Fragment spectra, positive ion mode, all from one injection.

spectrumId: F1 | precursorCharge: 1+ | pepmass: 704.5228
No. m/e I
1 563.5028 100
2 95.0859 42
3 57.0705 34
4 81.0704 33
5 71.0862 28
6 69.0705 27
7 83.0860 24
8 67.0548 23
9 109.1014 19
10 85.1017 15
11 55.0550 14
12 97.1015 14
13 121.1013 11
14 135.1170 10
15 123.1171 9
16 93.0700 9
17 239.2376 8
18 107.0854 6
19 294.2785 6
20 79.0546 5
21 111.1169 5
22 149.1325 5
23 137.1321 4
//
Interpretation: Level 3: PE 33:1 | C38H74NO8P | [M+H]+. Sum composition; the individual chains are not resolved. It comes off at 357 s.
Annotated peaks: 55.0550 C4H7+ | 57.0705 C4H9+ | 67.0548 C5H7+ | 69.0705 C5H9+ | 71.0862 C5H11+ | 79.0546 C6H7+ | 81.0704 C6H9+ | 83.0860 C6H11+ | 85.1017 C6H13+ | 93.0700 C7H9+ | 95.0859 C7H11+ | 97.1015 C7H13+ | 107.0854 C8H11+ | 109.1014 C8H13+ | 111.1169 C8H15+ | 121.1013 C9H13+ | 123.1171 C9H15+ | 135.1170 C10H15+ | 137.1321 C10H17+ | 149.1325 C11H17+ | 239.2376 C16H31O+

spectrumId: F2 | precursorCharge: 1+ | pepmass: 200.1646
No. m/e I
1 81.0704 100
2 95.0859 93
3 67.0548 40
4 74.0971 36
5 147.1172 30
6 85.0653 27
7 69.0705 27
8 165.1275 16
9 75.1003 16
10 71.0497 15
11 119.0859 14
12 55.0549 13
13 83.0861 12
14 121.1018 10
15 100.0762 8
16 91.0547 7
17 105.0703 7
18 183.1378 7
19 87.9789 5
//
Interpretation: The ion is C11H22NO2+. (p = 0.99). It comes off at 356 s.
Annotated peaks: 55.0549 C4H7+ | 67.0548 C5H7+ | 69.0705 C5H9+ | 71.0497 C4H7O+ | 74.0971 C4H12N+ | 81.0704 C6H9+ | 83.0861 C6H11+ | 85.0653 C5H9O+ | 91.0547 C7H7+ | 95.0859 C7H11+ | 100.0762 C5H10NO+ | 105.0703 C8H9+ loss of C3H13NO2 | 119.0859 C9H11+ loss of C2H11NO2 | 121.1018 C9H13+ loss of C2H9NO2 | 147.1172 C11H15+ loss of 2 H2O + NH3 | 165.1275 C11H17O+ loss of H2O + NH3 | 183.1378 C11H19O2+ loss of NH3

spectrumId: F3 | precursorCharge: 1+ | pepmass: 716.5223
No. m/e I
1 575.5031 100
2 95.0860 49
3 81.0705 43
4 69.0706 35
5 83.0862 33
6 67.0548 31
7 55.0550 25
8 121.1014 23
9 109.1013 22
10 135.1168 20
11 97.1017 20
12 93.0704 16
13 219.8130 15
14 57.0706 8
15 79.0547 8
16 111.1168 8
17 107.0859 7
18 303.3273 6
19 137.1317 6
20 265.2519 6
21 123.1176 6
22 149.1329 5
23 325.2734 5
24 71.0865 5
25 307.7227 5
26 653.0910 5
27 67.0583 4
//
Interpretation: PE 34:2, C39H74NO8P, [M+H]+; phosphatidylethanolamine by its class-specific fragments. Sum composition; the individual chains are not resolved. It comes off at 364 s.
Annotated peaks: 55.0550 C4H7+ | 57.0706 C4H9+ | 67.0548 C5H7+ | 69.0706 C5H9+ | 71.0865 C5H11+ | 79.0547 C6H7+ | 81.0705 C6H9+ | 83.0862 C6H11+ | 93.0704 C7H9+ | 95.0860 C7H11+ | 97.1017 C7H13+ | 107.0859 C8H11+ | 109.1013 C8H13+ | 111.1168 C8H15+ | 121.1014 C9H13+ | 123.1176 C9H15+ | 135.1168 C10H15+ | 149.1329 C11H17+

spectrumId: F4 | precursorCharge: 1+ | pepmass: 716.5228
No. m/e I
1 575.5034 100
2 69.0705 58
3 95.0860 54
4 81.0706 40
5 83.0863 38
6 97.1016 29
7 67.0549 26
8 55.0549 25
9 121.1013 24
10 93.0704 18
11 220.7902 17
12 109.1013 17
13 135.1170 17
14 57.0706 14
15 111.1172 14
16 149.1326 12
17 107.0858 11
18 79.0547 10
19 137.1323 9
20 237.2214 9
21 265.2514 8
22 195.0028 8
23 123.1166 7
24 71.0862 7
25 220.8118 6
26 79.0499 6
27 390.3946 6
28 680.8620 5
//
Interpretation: Fragments are those of a phosphatidylethanolamine. Mass fits PE 34:2, C39H74NO8P, as [M+H]+. It comes off at 348 s.
Annotated peaks: 55.0549 C4H7+ | 57.0706 C4H9+ | 67.0549 C5H7+ | 69.0705 C5H9+ | 71.0862 C5H11+ | 79.0547 C6H7+ | 81.0706 C6H9+ | 83.0863 C6H11+ | 93.0704 C7H9+ | 95.0860 C7H11+ | 97.1016 C7H13+ | 107.0858 C8H11+ | 109.1013 C8H13+ | 111.1172 C8H15+ | 121.1013 C9H13+ | 123.1166 C9H15+ | 135.1170 C10H15+ | 137.1323 C10H17+ | 149.1326 C11H17+ | 237.2214 C16H29O+

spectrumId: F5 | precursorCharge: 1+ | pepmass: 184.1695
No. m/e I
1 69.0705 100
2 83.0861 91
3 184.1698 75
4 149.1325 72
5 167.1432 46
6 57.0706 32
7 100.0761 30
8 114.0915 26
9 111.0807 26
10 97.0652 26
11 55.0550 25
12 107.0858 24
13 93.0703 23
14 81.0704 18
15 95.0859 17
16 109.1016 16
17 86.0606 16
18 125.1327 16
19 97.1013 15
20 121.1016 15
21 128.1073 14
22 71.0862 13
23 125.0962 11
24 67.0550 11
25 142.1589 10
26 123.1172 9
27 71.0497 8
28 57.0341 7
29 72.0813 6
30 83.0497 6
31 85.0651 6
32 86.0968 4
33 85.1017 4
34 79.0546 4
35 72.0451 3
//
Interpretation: The ion is C11H22NO+. (p = 0.99). It comes off at 359 s.
Annotated peaks: 55.0550 C4H7+ | 57.0341 C3H5O+ | 57.0706 C4H9+ | 67.0550 C5H7+ | 69.0705 C5H9+ | 71.0497 C4H7O+ | 71.0862 C5H11+ | 72.0813 C4H10N+ | 81.0704 C6H9+ | 83.0497 C5H7O+ | 83.0861 C6H11+ | 85.0651 C5H9O+ loss of C6H13N | 85.1017 C6H13+ loss of C5H9NO | 86.0606 C4H8NO+ loss of C7H14 | 86.0968 C5H12N+ loss of C6H10O | 93.0703 C7H9+ loss of C4H13NO | 95.0859 C7H11+ loss of C4H11NO | 97.0652 C6H9O+ loss of C5H13N | 97.1013 C7H13+ loss of C4H9NO | 100.0761 C5H10NO+ loss of C6H12 | 107.0858 C8H11+ loss of C3H11NO | 109.1016 C8H13+ loss of C3H9NO | 111.0807 C7H11O+ loss of C4H11N | 114.0915 C6H12NO+ loss of C5H10 | 121.1016 C9H13+ loss of C2H9NO | 123.1172 C9H15+ loss of C2H7NO | 125.0962 C8H13O+ loss of C3H9N | 125.1327 C9H17+ loss of C2H5NO | 128.1073 C7H14NO+ loss of C4H8 | 142.1589 C9H20N+ loss of C2H2O | 149.1325 C11H17+ loss of H2O + NH3 | 167.1432 C11H19O+ loss of NH3 | 184.1698 C11H22NO+ precursor

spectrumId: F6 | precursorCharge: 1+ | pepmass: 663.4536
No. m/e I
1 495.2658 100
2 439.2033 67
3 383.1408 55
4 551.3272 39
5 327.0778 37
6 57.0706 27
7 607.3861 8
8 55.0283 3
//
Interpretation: Unknown. It comes off at 363 s.

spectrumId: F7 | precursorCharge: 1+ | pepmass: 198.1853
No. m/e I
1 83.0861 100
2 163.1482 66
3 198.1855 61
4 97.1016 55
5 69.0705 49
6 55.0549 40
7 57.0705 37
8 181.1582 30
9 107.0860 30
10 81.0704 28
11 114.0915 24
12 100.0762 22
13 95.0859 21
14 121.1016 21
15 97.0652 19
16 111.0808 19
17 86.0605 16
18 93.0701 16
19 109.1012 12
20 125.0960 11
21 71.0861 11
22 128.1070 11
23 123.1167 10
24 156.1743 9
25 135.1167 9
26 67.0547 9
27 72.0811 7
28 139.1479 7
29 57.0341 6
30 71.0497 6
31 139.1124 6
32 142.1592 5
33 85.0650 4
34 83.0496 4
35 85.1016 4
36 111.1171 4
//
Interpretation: The ion is C12H24NO+. (p = 1.00). It comes off at 363 s.
Candidates for C12H25NO2 [M+H-H2O]+, with the chance of each: 0.07 3-hydroxydodecanamide, CCCCCCCCCC(O)CC(N)=O | 0.03 CCCCCCC(O)CCCCC(N)=O (in silico) | 0.90 other
Annotated peaks: 55.0549 C4H7+ | 57.0341 C3H5O+ | 57.0705 C4H9+ | 67.0547 C5H7+ | 69.0705 C5H9+ | 71.0497 C4H7O+ | 71.0861 C5H11+ | 72.0811 C4H10N+ | 81.0704 C6H9+ | 83.0496 C5H7O+ | 83.0861 C6H11+ | 85.0650 C5H9O+ | 85.1016 C6H13+ | 86.0605 C4H8NO+ | 93.0701 C7H9+ | 95.0859 C7H11+ | 97.0652 C6H9O+ | 97.1016 C7H13+ | 100.0762 C5H10NO+ loss of C7H14 | 107.0860 C8H11+ loss of C4H13NO | 109.1012 C8H13+ loss of C4H11NO | 111.0808 C7H11O+ loss of C5H13N | 114.0915 C6H12NO+ loss of C6H12 | 121.1016 C9H13+ loss of C3H11NO | 123.1167 C9H15+ loss of C3H9NO | 125.0960 C8H13O+ loss of C4H11N | 128.1070 C7H14NO+ loss of C5H10 | 135.1167 C10H15+ loss of C2H9NO | 139.1124 C9H15O+ loss of C3H9N | 139.1479 C10H19+ loss of C2H5NO | 142.1592 C9H20N+ loss of C3H4O | 156.1743 C10H22N+ loss of C2H2O | 163.1482 C12H19+ loss of H2O + NH3 | 198.1855 C12H24NO+ precursor

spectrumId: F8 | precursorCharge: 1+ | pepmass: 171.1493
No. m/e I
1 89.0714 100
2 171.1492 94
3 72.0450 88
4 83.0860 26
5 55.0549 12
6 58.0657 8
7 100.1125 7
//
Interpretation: C9H19N2O+; most likely C9H18N2O as [M+H]+. No structure assigned. (p = 0.90). It comes off at 352 s.
Candidates for C9H18N2O [M+H]+, with the chance of each: 0.28 3-Cyclohexyl-1,1-dimethylurea, CN(C)C(=O)NC1CCCCC1 | 0.72 other
Annotated peaks: 55.0549 C4H7+ | 58.0657 C3H8N+ | 72.0450 C3H6NO+ loss of C6H13N | 83.0860 C6H11+ loss of C3H8N2O | 89.0714 C3H9N2O+ loss of C6H10 | 100.1125 C6H14N+ loss of C3H5NO | 171.1492 C9H19N2O+ precursor

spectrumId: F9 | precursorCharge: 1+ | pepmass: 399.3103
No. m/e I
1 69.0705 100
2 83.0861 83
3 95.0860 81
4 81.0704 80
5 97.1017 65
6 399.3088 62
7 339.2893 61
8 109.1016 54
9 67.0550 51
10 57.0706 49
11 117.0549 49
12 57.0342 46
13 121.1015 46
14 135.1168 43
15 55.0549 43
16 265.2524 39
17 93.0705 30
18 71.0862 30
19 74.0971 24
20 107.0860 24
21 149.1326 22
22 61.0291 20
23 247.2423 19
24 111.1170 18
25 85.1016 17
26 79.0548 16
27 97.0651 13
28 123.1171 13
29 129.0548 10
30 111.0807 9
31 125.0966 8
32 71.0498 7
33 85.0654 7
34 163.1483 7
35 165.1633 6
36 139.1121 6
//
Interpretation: Not annotated. It comes off at 348 s.

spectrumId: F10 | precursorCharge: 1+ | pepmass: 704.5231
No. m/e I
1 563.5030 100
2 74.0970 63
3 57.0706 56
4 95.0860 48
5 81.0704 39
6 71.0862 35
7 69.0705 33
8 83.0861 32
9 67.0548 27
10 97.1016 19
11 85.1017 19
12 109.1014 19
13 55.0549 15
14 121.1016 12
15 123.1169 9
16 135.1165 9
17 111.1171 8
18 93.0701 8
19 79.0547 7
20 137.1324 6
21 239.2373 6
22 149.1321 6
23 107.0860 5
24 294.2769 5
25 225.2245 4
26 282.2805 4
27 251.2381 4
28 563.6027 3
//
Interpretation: Level 3: PE 33:1 | C38H74NO8P | [M+H]+. Only the total of carbons and double bonds is known. It comes off at 363 s.
Annotated peaks: 55.0549 C4H7+ | 57.0706 C4H9+ | 67.0548 C5H7+ | 69.0705 C5H9+ | 71.0862 C5H11+ | 74.0970 C4H12N+ | 79.0547 C6H7+ | 81.0704 C6H9+ | 83.0861 C6H11+ | 85.1017 C6H13+ | 93.0701 C7H9+ | 95.0860 C7H11+ | 97.1016 C7H13+ | 107.0860 C8H11+ | 109.1014 C8H13+ | 111.1171 C8H15+ | 121.1016 C9H13+ | 123.1169 C9H15+ | 135.1165 C10H15+ | 137.1324 C10H17+ | 149.1321 C11H17+ | 239.2373 C16H31O+

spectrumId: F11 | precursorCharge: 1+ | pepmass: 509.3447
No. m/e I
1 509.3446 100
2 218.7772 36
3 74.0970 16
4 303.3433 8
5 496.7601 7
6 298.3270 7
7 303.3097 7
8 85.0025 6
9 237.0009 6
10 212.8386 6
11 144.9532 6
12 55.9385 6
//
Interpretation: No confident match or formula. It comes off at 359 s.

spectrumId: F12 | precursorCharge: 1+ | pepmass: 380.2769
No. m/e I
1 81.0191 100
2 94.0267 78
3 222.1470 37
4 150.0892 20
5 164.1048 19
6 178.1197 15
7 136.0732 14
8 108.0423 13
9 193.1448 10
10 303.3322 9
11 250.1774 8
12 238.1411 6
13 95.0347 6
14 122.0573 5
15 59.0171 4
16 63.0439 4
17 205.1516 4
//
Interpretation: Unassigned. It comes off at 354 s.

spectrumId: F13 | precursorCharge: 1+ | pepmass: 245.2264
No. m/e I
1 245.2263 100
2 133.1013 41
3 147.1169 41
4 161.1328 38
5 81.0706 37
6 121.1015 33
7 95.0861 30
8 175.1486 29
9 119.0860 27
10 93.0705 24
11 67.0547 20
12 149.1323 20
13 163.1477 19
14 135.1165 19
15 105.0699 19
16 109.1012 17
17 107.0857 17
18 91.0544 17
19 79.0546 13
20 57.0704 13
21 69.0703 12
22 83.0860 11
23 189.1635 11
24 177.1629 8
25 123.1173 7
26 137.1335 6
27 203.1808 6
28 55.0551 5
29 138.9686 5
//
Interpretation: The ion is C18H29+. Possibly formed in the source. (p = 1.00). It comes off at 353 s.
Annotated peaks: 55.0551 C4H7+ | 57.0704 C4H9+ | 67.0547 C5H7+ | 69.0703 C5H9+ | 79.0546 C6H7+ | 81.0706 C6H9+ | 83.0860 C6H11+ | 91.0544 C7H7+ | 93.0705 C7H9+ | 95.0861 C7H11+ | 105.0699 C8H9+ | 107.0857 C8H11+ | 109.1012 C8H13+ | 119.0860 C9H11+ | 121.1015 C9H13+ | 123.1173 C9H15+ | 133.1013 C10H13+ | 135.1165 C10H15+ | 137.1335 C10H17+ | 147.1169 C11H15+ loss of C7H14 | 149.1323 C11H17+ loss of C7H12 | 161.1328 C12H17+ loss of C6H12 | 163.1477 C12H19+ loss of C6H10 | 175.1486 C13H19+ loss of C5H10 | 189.1635 C14H21+ loss of C4H8 | 203.1808 C15H23+ loss of C3H6 | 245.2263 C18H29+ precursor

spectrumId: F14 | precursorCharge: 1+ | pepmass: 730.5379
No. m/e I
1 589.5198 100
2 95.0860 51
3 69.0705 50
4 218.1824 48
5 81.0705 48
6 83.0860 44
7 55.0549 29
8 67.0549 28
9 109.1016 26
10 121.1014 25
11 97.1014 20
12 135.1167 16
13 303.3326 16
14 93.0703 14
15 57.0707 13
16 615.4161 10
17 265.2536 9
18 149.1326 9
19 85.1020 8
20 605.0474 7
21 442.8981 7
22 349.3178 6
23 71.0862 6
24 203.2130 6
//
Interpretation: PE 35:2, C40H76NO8P, [M+H]+; phosphatidylethanolamine by its class-specific fragments. It comes off at 360 s.
Annotated peaks: 55.0549 C4H7+ | 57.0707 C4H9+ | 67.0549 C5H7+ | 69.0705 C5H9+ | 71.0862 C5H11+ | 81.0705 C6H9+ | 83.0860 C6H11+ | 85.1020 C6H13+ | 93.0703 C7H9+ | 95.0860 C7H11+ | 97.1014 C7H13+ | 109.1016 C8H13+ | 121.1014 C9H13+ | 135.1167 C10H15+ | 149.1326 C11H17+ | 265.2536 C18H33O+ | 589.5198 C38H69O4+

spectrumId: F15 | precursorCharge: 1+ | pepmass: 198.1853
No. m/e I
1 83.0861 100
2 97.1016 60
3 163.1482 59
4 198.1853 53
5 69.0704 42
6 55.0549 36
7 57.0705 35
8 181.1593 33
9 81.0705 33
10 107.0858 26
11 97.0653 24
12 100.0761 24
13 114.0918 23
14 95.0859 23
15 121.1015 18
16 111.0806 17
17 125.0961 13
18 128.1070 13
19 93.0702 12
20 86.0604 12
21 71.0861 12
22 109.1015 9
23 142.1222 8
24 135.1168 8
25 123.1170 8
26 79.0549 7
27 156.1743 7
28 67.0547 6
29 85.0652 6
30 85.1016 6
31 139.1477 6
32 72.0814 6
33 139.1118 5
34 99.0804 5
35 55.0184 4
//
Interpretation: The ion is C12H24NO+. (p = 1.00). It comes off at 348 s.
Annotated peaks: 55.0184 C3H3O+ | 55.0549 C4H7+ | 57.0705 C4H9+ | 67.0547 C5H7+ | 69.0704 C5H9+ | 71.0861 C5H11+ | 72.0814 C4H10N+ | 79.0549 C6H7+ | 81.0705 C6H9+ | 83.0861 C6H11+ | 85.0652 C5H9O+ | 85.1016 C6H13+ | 86.0604 C4H8NO+ | 93.0702 C7H9+ | 95.0859 C7H11+ | 97.0653 C6H9O+ | 97.1016 C7H13+ | 99.0804 C6H11O+ loss of C6H13N | 100.0761 C5H10NO+ loss of C7H14 | 107.0858 C8H11+ loss of C4H13NO | 109.1015 C8H13+ loss of C4H11NO | 111.0806 C7H11O+ loss of C5H13N | 114.0918 C6H12NO+ loss of C6H12 | 121.1015 C9H13+ loss of C3H11NO | 123.1170 C9H15+ loss of C3H9NO | 125.0961 C8H13O+ loss of C4H11N | 128.1070 C7H14NO+ loss of C5H10 | 135.1168 C10H15+ loss of C2H9NO | 139.1118 C9H15O+ loss of C3H9N | 139.1477 C10H19+ loss of C2H5NO | 142.1222 C8H16NO+ loss of C4H8 | 156.1743 C10H22N+ loss of C2H2O | 163.1482 C12H19+ loss of H2O + NH3 | 181.1593 C12H21O+ loss of NH3 | 198.1853 C12H24NO+ precursor

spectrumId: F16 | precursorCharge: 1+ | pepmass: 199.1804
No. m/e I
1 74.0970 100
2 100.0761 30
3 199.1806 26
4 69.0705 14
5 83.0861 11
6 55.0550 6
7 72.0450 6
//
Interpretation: C11H23N2O+; most likely C11H22N2O as [M+H]+. No structure assigned. Likely class: Organic carbonic acids and derivatives. (p = 0.95). It comes off at 354 s.
Candidates for C11H22N2O [M+H]+, with the chance of each: 0.20 3-cyclohexyl-1,1-diethylurea, CCN(CC)C(=O)NC1CCCCC1 | 0.80 other
Annotated peaks: 55.0550 C4H7+ | 69.0705 C5H9+ | 72.0450 C3H6NO+ | 74.0970 C4H12N+ | 83.0861 C6H11+ | 100.0761 C5H10NO+ loss of C6H13N | 199.1806 C11H23N2O+ precursor

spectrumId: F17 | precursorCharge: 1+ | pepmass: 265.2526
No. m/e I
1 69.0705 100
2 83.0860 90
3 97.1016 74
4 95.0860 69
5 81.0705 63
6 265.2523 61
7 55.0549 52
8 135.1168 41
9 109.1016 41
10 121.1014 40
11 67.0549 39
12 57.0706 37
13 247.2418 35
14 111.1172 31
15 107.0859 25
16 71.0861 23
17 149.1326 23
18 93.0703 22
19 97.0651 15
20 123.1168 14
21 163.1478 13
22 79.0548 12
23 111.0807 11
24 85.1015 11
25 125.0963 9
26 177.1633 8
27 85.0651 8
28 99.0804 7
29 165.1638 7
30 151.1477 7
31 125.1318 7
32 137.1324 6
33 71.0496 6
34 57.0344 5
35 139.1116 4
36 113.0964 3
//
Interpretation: The ion is C18H33O+. Likely class: Fatty Acyls. (p = 1.00). It comes off at 361 s.
Annotated peaks: 55.0549 C4H7+ | 57.0344 C3H5O+ | 57.0706 C4H9+ | 67.0549 C5H7+ | 69.0705 C5H9+ | 71.0496 C4H7O+ | 71.0861 C5H11+ | 79.0548 C6H7+ | 81.0705 C6H9+ | 83.0860 C6H11+ | 85.0651 C5H9O+ | 85.1015 C6H13+ | 93.0703 C7H9+ | 95.0860 C7H11+ | 97.0651 C6H9O+ | 97.1016 C7H13+ | 99.0804 C6H11O+ | 107.0859 C8H11+ | 109.1016 C8H13+ | 111.0807 C7H11O+ | 111.1172 C8H15+ | 121.1014 C9H13+ | 123.1168 C9H15+ | 125.0963 C8H13O+ | 135.1168 C10H15+ | 137.1324 C10H17+ | 149.1326 C11H17+ | 151.1477 C11H19+ | 163.1478 C12H19+ | 165.1638 C12H21+ | 265.2523 C18H33O+ precursor

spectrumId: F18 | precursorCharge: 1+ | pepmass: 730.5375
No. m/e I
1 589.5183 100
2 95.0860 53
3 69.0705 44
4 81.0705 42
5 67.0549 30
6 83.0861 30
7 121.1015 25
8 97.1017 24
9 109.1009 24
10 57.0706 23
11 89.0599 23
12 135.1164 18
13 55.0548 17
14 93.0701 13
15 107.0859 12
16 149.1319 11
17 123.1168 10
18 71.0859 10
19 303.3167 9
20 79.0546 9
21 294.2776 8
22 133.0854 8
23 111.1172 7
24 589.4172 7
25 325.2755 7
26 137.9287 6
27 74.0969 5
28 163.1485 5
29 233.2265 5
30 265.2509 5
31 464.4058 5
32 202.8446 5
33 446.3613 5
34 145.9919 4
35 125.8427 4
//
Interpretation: PE 35:2, C40H76NO8P, [M+H]+; phosphatidylethanolamine by its class-specific fragments. Only the total of carbons and double bonds is known. It comes off at 348 s.
Annotated peaks: 55.0548 C4H7+ | 57.0706 C4H9+ | 67.0549 C5H7+ | 69.0705 C5H9+ | 71.0859 C5H11+ | 74.0969 C4H12N+ | 79.0546 C6H7+ | 81.0705 C6H9+ | 83.0861 C6H11+ | 93.0701 C7H9+ | 95.0860 C7H11+ | 97.1017 C7H13+ | 107.0859 C8H11+ | 109.1009 C8H13+ | 111.1172 C8H15+ | 121.1015 C9H13+ | 123.1168 C9H15+ | 135.1164 C10H15+ | 163.1485 C12H19+ | 233.2265 C17H29+ | 325.2755 C20H37O3+

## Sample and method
Organism or sample type: Synechococcus elongatus
Instrument: Q Exactive HF
Extract: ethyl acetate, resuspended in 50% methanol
Material: cell extract
Treatment: no protein control
Genotype: cutA knockout
Data set: V28 4 Cell Extracts of Synechococcus delta cutA and E. coli BW25113 WT after incubation with E. coli CutA
